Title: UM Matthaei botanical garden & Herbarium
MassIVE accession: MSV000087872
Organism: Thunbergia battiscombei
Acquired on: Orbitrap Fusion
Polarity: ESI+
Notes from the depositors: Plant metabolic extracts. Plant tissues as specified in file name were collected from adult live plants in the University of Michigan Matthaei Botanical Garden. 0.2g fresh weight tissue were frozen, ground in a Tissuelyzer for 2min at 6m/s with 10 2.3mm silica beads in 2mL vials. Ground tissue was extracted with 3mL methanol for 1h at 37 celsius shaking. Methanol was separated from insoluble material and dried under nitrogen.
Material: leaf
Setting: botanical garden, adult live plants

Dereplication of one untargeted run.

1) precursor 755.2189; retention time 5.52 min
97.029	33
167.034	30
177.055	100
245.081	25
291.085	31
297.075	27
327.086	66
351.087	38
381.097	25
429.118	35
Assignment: Main product ions: 351.087 C20H15O6+, 327.086 C18H15O6+, 177.055 C10H9O3+. Likely formula C37H38O17 ([M+H]+, ion C37H39O17+). Class: Flavonoids. (p = 0.99).
Possible structures for C37H38O17 [M+H]+ (probability): COc1cc(C=CC(=O)OCC2(O)COC(OC3C(c4c(OC)cc5oc(-c6ccc(O)cc6)cc(=O)c5c4O)OC(CO)C(O)C3O)C2O)ccc1O (in silico) 0.21; something else 0.79

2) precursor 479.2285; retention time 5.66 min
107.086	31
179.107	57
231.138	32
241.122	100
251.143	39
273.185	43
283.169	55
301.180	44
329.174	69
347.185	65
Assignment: Fragments: 347.185 C20H27O5+, 329.174 C20H25O4+, 241.122 C16H17O2+, 179.107 C11H15O2+. Composition C25H35O9+; not identified further. (p = 0.92)

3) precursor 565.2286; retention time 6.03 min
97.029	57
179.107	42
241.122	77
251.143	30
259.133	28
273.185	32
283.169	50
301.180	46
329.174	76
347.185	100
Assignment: Fragment formulas: 347.185 C20H27O5+, 329.174 C20H25O4+, 301.180 C19H25O3+, 283.169 C19H23O2+, 241.122 C16H17O2+, 97.029 C5H5O2+. Likely formula C28H36O12 ([M+H]+, ion C28H37O12+). (p = 0.92)

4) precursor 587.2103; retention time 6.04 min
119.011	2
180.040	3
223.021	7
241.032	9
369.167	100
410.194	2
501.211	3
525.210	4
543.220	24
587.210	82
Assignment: Assigned ions: 543.220 C27H36NaO10+, 369.167 C20H26NaO5+, 241.032 C8H10NaO7+, 223.021 C8H8NaO6+. Likely formula C28H36O12 ([M+Na]+, ion C28H36NaO12+). (p = 0.97)

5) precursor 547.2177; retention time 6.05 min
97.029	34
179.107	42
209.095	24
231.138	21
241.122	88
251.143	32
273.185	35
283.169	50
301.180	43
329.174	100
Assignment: Fragments: 329.174 C20H25O4+, 301.180 C19H25O3+, 283.169 C19H23O2+, 273.185 C18H25O2+, 241.122 C16H17O2+, 179.107 C11H15O2+. Tentative composition C28H35O11+. (p = 0.69)
